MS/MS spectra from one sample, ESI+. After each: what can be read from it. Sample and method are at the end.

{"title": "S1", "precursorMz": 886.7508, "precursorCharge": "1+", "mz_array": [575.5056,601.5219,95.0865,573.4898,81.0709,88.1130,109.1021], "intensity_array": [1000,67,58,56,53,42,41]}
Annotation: Composition C53H101NNaO7+; not identified further. This ion alone may not settle the call. Retention time: 15.8 min. Collision energy 25.
Peaks:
81.0709 C6H9+
88.1130 C5H14N+
95.0865 C7H11+
109.1021 C8H13+
573.4898 C35H66NaO4+
575.5056 C35H68NaO4+

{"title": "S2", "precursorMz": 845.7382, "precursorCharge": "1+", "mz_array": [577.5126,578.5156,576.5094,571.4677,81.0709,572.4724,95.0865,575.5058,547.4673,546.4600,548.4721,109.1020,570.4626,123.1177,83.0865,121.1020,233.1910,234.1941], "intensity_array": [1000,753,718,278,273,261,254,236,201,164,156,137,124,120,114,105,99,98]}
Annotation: Composition C52H97N2O6+; not identified further. This ion alone may not settle the call. Retention time: 16.0 min. Collision energy 25.
Peaks:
81.0709 C6H9+
83.0865 C6H11+
95.0865 C7H11+
109.1020 C8H13+
121.1020 C9H13+
123.1177 C9H15+
233.1910 C16H25O+
548.4721 C34H62NO4+
572.4724 C36H62NO4+
575.5058 C32H67N2O6+
577.5126 C36H67NO4+•

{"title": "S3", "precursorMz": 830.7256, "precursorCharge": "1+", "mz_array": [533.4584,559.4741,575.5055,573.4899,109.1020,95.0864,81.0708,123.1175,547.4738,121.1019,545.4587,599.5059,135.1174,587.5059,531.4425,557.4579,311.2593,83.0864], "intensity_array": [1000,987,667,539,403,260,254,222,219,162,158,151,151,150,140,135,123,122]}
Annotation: [M+NH4]+ of TG 49:4, C52H92O6 (rule-based lipid annotation). Retention time: 15.8 min. Collision energy 25.
Peaks:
81.0708 C6H9+
83.0864 C6H11+
95.0864 C7H11+
109.1020 C8H13+
121.1019 C9H13+
123.1175 C9H15+
135.1174 C10H15+

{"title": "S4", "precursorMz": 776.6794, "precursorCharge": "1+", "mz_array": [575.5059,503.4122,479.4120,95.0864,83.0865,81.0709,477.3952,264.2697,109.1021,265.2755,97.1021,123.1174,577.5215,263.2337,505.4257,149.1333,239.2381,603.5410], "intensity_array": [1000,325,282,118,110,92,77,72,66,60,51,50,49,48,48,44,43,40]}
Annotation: triacylglycerol; TG 45:3; C48H86O6; [M+NH4]+. Retention time: 15.5 min. Collision energy 25.
Peaks:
81.0709 C6H9+
83.0865 C6H11+
95.0864 C7H11+
97.1021 C7H13+
109.1021 C8H13+
123.1174 C9H15+
149.1333 C11H17+
239.2381 C16H31O+
264.2697 C18H34N+
479.4120 C30H55O4+
503.4122 C32H55O4+
603.5410 C39H71O4+

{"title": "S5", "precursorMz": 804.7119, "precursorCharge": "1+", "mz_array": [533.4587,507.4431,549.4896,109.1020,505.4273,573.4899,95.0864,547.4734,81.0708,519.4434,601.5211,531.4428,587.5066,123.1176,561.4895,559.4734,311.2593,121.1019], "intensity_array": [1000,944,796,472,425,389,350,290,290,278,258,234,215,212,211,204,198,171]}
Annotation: Level 3: TG 47:3 | C50H90O6 | [M+NH4]+. Retention time: 15.8 min. Collision energy 25.
Peaks:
81.0708 C6H9+
95.0864 C7H11+
109.1020 C8H13+
121.1019 C9H13+
123.1176 C9H15+
507.4431 C32H59O4+
519.4434 C33H59O4+
533.4587 C34H61O4+
587.5066 C38H67O4+

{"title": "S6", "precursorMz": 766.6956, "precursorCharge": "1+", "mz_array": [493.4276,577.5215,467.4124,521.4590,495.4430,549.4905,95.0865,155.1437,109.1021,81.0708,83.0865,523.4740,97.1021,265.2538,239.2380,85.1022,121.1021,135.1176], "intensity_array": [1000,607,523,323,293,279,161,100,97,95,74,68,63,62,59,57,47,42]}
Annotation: triacylglycerol; TG 44:1; C47H88O6; [M+NH4]+. Retention time: 16.0 min. Collision energy 25.
Peaks:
81.0708 C6H9+
83.0865 C6H11+
85.1022 C6H13+
95.0865 C7H11+
97.1021 C7H13+
109.1021 C8H13+
121.1021 C9H13+
135.1176 C10H15+
155.1437 C10H19O+
239.2380 C16H31O+
265.2538 C18H33O+
467.4124 C29H55O4+
493.4276 C31H57O4+
495.4430 C31H59O4+
521.4590 C33H61O4+
549.4905 C35H65O4+
577.5215 C37H69O4+

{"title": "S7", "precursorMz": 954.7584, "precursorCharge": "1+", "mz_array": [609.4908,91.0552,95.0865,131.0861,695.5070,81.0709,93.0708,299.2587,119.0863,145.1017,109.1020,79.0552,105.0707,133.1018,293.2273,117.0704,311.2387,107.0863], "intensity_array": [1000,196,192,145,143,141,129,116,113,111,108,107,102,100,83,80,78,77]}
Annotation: triacylglycerol; TG 59:12; C62H96O6; [M+NH4]+. Retention time: 15.7 min. Collision energy 25.
Peaks:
79.0552 C6H7+
81.0709 C6H9+
91.0552 C7H7+
93.0708 C7H9+
95.0865 C7H11+
105.0707 C8H9+
107.0863 C8H11+
109.1020 C8H13+
117.0704 C9H9+
119.0863 C9H11+
131.0861 C10H11+
133.1018 C10H13+
145.1017 C11H13+
311.2387 C22H31O+
609.4908 C40H65O4+
695.5070 C47H67O4+

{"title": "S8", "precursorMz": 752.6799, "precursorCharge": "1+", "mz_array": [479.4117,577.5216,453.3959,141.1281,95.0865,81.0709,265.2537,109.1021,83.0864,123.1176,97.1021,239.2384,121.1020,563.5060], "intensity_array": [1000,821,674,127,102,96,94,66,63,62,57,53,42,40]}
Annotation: Level 3: TG 43:1 | C46H86O6 | [M+NH4]+. Retention time: 15.8 min. Collision energy 25.
Peaks:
81.0709 C6H9+
83.0864 C6H11+
95.0865 C7H11+
97.1021 C7H13+
109.1021 C8H13+
121.1020 C9H13+
123.1176 C9H15+
141.1281 C9H17O+
239.2384 C16H31O+
453.3959 C28H53O4+
479.4117 C30H55O4+
563.5060 C36H67O4+
577.5216 C37H69O4+

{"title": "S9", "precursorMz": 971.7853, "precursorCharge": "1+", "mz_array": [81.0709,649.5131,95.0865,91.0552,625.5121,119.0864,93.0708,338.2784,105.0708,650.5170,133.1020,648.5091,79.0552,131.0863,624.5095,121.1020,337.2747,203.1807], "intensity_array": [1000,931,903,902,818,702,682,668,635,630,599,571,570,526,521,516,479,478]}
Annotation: Composition C62H103N2O6+; not identified further. This ion alone may not settle the call. Retention time: 15.7 min. Collision energy 25.
Peaks:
79.0552 C6H7+
81.0709 C6H9+
91.0552 C7H7+
93.0708 C7H9+
95.0865 C7H11+
105.0708 C8H9+
119.0864 C9H11+
121.1020 C9H13+
131.0863 C10H11+
133.1020 C10H13+
203.1807 C15H23+
649.5131 C42H67NO4+•

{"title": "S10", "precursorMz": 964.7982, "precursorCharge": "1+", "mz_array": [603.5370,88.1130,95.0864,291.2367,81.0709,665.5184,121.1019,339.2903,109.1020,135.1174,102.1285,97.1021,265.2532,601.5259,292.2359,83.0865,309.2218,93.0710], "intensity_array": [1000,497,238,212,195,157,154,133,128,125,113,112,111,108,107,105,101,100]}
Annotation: Precursor ion composition C61H106NO7+; no structure assigned. Retention time: 15.5 min. Collision energy 25.
Peaks:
81.0709 C6H9+
83.0865 C6H11+
88.1130 C5H14N+
93.0710 C7H9+
95.0864 C7H11+
97.1021 C7H13+
102.1285 C6H16N+
109.1020 C8H13+
121.1019 C9H13+
135.1174 C10H15+
601.5259 C39H69O4+
665.5184 C43H69O5+

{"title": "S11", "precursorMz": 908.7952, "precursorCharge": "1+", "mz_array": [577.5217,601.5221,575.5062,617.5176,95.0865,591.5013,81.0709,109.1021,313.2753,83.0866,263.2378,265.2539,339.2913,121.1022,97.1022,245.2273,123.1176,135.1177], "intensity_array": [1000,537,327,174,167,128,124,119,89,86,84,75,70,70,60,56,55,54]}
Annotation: Best ion formula, uncertain: C55H106NO8+. Retention time: 15.4 min. Collision energy 25.
Peaks:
81.0709 C6H9+
83.0866 C6H11+
95.0865 C7H11+
97.1022 C7H13+
109.1021 C8H13+
121.1022 C9H13+
123.1176 C9H15+
135.1177 C10H15+
265.2539 C18H33O+
313.2753 C19H37O3+
339.2913 C21H39O3+
575.5062 C37H67O4+
577.5217 C37H69O4+
591.5013 C37H67O5+

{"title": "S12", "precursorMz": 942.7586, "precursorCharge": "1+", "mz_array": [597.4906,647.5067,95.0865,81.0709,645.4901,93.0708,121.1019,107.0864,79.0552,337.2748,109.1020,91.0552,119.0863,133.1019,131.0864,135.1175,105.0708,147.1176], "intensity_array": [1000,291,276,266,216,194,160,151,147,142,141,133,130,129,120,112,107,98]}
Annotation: triacylglycerol; TG 58:11; C61H96O6; [M+NH4]+. Retention time: 15.5 min. Collision energy 25.
Peaks:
79.0552 C6H7+
81.0709 C6H9+
91.0552 C7H7+
93.0708 C7H9+
95.0865 C7H11+
105.0708 C8H9+
107.0864 C8H11+
109.1020 C8H13+
119.0863 C9H11+
121.1019 C9H13+
131.0864 C10H11+
133.1019 C10H13+
135.1175 C10H15+
147.1176 C11H15+
597.4906 C39H65O4+
647.5067 C43H67O4+

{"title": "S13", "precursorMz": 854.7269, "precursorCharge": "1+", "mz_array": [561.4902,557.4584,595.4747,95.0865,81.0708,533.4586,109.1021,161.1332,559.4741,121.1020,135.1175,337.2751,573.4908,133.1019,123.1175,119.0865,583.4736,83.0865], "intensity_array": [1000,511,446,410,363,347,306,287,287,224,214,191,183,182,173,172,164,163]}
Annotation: triacylglycerol; TG 51:6; C54H92O6; [M+NH4]+. Retention time: 15.7 min. Collision energy 25.
Peaks:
81.0708 C6H9+
83.0865 C6H11+
95.0865 C7H11+
109.1021 C8H13+
119.0865 C9H11+
121.1020 C9H13+
123.1175 C9H15+
133.1019 C10H13+
135.1175 C10H15+
161.1332 C12H17+
561.4902 C36H65O4+
573.4908 C37H65O4+
595.4747 C39H63O4+

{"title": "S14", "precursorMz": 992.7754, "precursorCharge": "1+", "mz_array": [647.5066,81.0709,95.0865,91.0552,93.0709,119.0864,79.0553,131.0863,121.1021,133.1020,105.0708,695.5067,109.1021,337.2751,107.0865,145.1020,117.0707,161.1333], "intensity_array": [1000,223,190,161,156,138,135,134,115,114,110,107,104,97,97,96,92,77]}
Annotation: Composition C63H103NNaO6+; not identified further. This ion alone may not settle the call. Retention time: 15.4 min. Collision energy 25.
Peaks:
79.0553 C6H7+
81.0709 C6H9+
91.0552 C7H7+
93.0709 C7H9+
95.0865 C7H11+
105.0708 C8H9+
107.0865 C8H11+
109.1021 C8H13+
117.0707 C9H9+
119.0864 C9H11+
121.1021 C9H13+
131.0863 C10H11+
133.1020 C10H13+
145.1020 C11H13+
161.1333 C12H17+
337.2751 C19H38NaO3+

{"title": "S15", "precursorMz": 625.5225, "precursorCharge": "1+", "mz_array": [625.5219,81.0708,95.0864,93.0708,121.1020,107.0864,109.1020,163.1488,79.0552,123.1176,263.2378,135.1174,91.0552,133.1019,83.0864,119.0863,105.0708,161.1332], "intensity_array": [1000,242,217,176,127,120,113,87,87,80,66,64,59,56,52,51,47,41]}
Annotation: Composition C41H69O4+; not identified further. Retention time: 15.5 min. Collision energy 25.
Peaks:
79.0552 C6H7+
81.0708 C6H9+
83.0864 C6H11+
91.0552 C7H7+
93.0708 C7H9+
95.0864 C7H11+
105.0708 C8H9+
107.0864 C8H11+
109.1020 C8H13+
119.0863 C9H11+
121.1020 C9H13+
123.1176 C9H15+
133.1019 C10H13+
135.1174 C10H15+
161.1332 C12H17+
163.1488 C12H19+
625.5219 C41H69O4+ (precursor)

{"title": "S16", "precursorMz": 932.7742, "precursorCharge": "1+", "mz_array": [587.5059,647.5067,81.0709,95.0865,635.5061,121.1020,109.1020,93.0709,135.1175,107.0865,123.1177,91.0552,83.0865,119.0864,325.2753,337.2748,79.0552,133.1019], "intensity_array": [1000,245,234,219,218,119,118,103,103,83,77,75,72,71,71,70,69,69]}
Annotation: Lipid: TG 57:9 (C60H98O6, [M+NH4]+). Retention time: 16.0 min. Collision energy 25.
Peaks:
79.0552 C6H7+
81.0709 C6H9+
83.0865 C6H11+
91.0552 C7H7+
93.0709 C7H9+
95.0865 C7H11+
107.0865 C8H11+
109.1020 C8H13+
119.0864 C9H11+
121.1020 C9H13+
123.1177 C9H15+
133.1019 C10H13+
135.1175 C10H15+
325.2753 C20H37O3+
647.5067 C43H67O4+

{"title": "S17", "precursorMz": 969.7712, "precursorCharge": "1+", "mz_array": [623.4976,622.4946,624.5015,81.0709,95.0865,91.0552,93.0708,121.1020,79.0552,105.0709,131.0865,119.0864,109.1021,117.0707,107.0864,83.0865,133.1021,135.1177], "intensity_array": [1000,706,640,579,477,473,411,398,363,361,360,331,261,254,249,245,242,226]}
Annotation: Formula only (level 4): C62H97NO6, [M+NH4]+. Retention time: 15.4 min. Collision energy 25.
Peaks:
79.0552 C6H7+
81.0709 C6H9+
83.0865 C6H11+
91.0552 C7H7+
93.0708 C7H9+
95.0865 C7H11+
105.0709 C8H9+
107.0864 C8H11+
109.1021 C8H13+
117.0707 C9H9+
119.0864 C9H11+
121.1020 C9H13+
131.0865 C10H11+
133.1021 C10H13+
135.1177 C10H15+
622.4946 C36H66N2O6+•
623.4976 C43H63N2O+
624.5015 C40H66NO4+

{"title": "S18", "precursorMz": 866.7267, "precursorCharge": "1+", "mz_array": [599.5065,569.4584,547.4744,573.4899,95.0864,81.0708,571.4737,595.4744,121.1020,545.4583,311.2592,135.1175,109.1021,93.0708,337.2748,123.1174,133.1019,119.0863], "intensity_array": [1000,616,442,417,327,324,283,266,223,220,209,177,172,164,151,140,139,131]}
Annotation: [M+NH4]+ of TG 52:7, C55H92O6 (rule-based lipid annotation). Retention time: 15.5 min. Collision energy 25.
Peaks:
81.0708 C6H9+
93.0708 C7H9+
95.0864 C7H11+
109.1021 C8H13+
119.0863 C9H11+
121.1020 C9H13+
123.1174 C9H15+
133.1019 C10H13+
135.1175 C10H15+
599.5065 C39H67O4+

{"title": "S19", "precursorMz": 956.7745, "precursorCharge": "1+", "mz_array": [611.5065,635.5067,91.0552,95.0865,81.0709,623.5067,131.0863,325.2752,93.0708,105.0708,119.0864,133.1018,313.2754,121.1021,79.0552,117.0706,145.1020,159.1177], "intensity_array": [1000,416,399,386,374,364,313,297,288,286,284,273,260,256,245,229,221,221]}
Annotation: Composition C62H102NO6+; not identified further. Retention time: 15.9 min. Collision energy 25.
Peaks:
79.0552 C6H7+
81.0709 C6H9+
91.0552 C7H7+
93.0708 C7H9+
95.0865 C7H11+
105.0708 C8H9+
117.0706 C9H9+
119.0864 C9H11+
121.1021 C9H13+
131.0863 C10H11+
133.1018 C10H13+
145.1020 C11H13+
159.1177 C12H15+
313.2754 C19H37O3+
325.2752 C20H37O3+
611.5065 C40H67O4+
623.5067 C41H67O4+
635.5067 C42H67O4+

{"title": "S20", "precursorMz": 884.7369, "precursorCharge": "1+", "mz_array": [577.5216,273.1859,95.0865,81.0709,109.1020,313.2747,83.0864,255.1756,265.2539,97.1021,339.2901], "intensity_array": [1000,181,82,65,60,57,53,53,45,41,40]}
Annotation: Ion C55H98NO7+; neutral C55H94O7, RDBE 9; structure open. Retention time: 15.6 min. Collision energy 25.
Peaks:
81.0709 C6H9+
83.0864 C6H11+
95.0865 C7H11+
97.1021 C7H13+
109.1020 C8H13+
255.1756 C18H23O+
265.2539 C18H33O+
577.5216 C37H69O4+

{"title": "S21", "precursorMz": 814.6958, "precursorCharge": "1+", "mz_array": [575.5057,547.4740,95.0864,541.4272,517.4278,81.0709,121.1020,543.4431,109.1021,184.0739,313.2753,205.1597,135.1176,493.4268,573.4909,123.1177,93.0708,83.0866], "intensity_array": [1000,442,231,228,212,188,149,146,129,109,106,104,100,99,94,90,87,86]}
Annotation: triacylglycerol; TG 48:5; C51H88O6; [M+NH4]+. Retention time: 15.5 min. Collision energy 25.
Peaks:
81.0709 C6H9+
83.0866 C6H11+
93.0708 C7H9+
95.0864 C7H11+
109.1021 C8H13+
121.1020 C9H13+
123.1177 C9H15+
135.1176 C10H15+
205.1597 C14H21O+
313.2753 C19H37O3+
517.4278 C33H57O4+
573.4909 C37H65O4+

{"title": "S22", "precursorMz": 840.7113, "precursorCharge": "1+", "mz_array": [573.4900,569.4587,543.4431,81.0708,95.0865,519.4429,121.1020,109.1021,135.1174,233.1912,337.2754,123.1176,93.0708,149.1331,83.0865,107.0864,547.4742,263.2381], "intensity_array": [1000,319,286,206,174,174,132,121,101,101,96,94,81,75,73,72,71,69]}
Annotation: triacylglycerol; TG 50:6; C53H90O6; [M+NH4]+. Retention time: 15.5 min. Collision energy 25.
Peaks:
81.0708 C6H9+
83.0865 C6H11+
93.0708 C7H9+
95.0865 C7H11+
107.0864 C8H11+
109.1021 C8H13+
121.1020 C9H13+
123.1176 C9H15+
135.1174 C10H15+
149.1331 C11H17+
233.1912 C16H25O+
337.2754 C21H37O3+

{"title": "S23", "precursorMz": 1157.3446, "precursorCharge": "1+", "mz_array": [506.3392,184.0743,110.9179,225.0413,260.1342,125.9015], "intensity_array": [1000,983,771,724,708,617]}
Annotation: Not annotated. Retention time: 15.6 min. Collision energy 25.

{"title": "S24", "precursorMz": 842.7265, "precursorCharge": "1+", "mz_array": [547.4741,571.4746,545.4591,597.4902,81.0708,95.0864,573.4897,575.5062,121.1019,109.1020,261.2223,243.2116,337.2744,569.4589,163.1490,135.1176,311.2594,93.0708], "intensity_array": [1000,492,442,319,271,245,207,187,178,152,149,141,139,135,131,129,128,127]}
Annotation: Lipid: TG 50:5 (C53H92O6, [M+NH4]+). Retention time: 15.8 min. Collision energy 25.
Peaks:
81.0708 C6H9+
93.0708 C7H9+
95.0864 C7H11+
109.1020 C8H13+
121.1019 C9H13+
135.1176 C10H15+
163.1490 C12H19+
311.2594 C19H35O3+
545.4591 C35H61O4+
571.4746 C37H63O4+
575.5062 C37H67O4+

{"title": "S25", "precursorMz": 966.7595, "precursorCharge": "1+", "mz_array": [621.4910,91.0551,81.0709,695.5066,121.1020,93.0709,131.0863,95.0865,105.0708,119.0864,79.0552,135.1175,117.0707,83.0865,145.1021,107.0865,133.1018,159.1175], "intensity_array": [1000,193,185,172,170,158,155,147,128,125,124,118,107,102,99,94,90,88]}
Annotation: triacylglycerol; TG 60:13; C63H96O6; [M+NH4]+. Retention time: 15.5 min. Collision energy 25.
Peaks:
79.0552 C6H7+
81.0709 C6H9+
83.0865 C6H11+
91.0551 C7H7+
93.0709 C7H9+
95.0865 C7H11+
105.0708 C8H9+
107.0865 C8H11+
117.0707 C9H9+
119.0864 C9H11+
121.1020 C9H13+
131.0863 C10H11+
133.1018 C10H13+
135.1175 C10H15+
145.1021 C11H13+
159.1175 C12H15+
621.4910 C41H65O4+
695.5066 C47H67O4+

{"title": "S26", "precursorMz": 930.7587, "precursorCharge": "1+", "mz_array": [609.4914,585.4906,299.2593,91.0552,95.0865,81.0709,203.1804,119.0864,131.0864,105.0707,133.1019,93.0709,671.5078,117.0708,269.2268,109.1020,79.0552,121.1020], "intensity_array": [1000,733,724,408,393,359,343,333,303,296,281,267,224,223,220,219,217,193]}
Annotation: Lipid: TG 57:10 (C60H96O6, [M+NH4]+). Retention time: 15.9 min. Collision energy 25.
Peaks:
79.0552 C6H7+
81.0709 C6H9+
91.0552 C7H7+
93.0709 C7H9+
95.0865 C7H11+
105.0707 C8H9+
109.1020 C8H13+
117.0708 C9H9+
119.0864 C9H11+
121.1020 C9H13+
131.0864 C10H11+
133.1019 C10H13+
203.1804 C15H23+
585.4906 C38H65O4+
609.4914 C40H65O4+
671.5078 C45H67O4+

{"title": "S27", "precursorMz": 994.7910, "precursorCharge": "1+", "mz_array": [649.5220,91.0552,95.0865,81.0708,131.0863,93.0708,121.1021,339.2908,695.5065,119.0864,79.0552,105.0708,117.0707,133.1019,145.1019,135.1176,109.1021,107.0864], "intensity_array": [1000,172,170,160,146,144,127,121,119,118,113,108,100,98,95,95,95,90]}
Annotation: triacylglycerol; TG 62:13; C65H100O6; [M+NH4]+. Retention time: 15.9 min. Collision energy 25.
Peaks:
79.0552 C6H7+
81.0708 C6H9+
91.0552 C7H7+
93.0708 C7H9+
95.0865 C7H11+
105.0708 C8H9+
107.0864 C8H11+
109.1021 C8H13+
117.0707 C9H9+
119.0864 C9H11+
121.1021 C9H13+
131.0863 C10H11+
133.1019 C10H13+
135.1176 C10H15+
145.1019 C11H13+
649.5220 C43H69O4+
695.5065 C47H67O4+

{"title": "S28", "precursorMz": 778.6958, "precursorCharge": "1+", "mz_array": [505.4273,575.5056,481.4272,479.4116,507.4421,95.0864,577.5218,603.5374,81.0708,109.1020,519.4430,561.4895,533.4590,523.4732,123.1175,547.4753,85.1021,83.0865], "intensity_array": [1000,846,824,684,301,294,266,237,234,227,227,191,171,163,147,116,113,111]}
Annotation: Level 3: TG 45:2 | C48H88O6 | [M+NH4]+. Retention time: 15.8 min. Collision energy 25.
Peaks:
81.0708 C6H9+
83.0865 C6H11+
85.1021 C6H13+
95.0864 C7H11+
109.1020 C8H13+
123.1175 C9H15+
479.4116 C30H55O4+
533.4590 C34H61O4+
547.4753 C35H63O4+
577.5218 C37H69O4+
603.5374 C39H71O4+

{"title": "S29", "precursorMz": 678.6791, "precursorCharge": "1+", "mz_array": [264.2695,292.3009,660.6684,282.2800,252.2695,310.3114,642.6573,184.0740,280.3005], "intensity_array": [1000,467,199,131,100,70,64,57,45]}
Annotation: Lipid: Cer 44:1;O2 (C44H87NO3, [M+H]+). Retention time: 15.6 min. Collision energy 25.
Peaks:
660.6684 C44H86NO2+

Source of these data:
MS platform: Thermo Q Exactive Plus Orbitrap
Sample metadata: method: positive mode, reversed phase C18; run type: pooled QC; chromatography: Reversed phase; ACQUITY UPLC CSH C18 (100 x 2.1mm,1.7um); material: Liver
Title: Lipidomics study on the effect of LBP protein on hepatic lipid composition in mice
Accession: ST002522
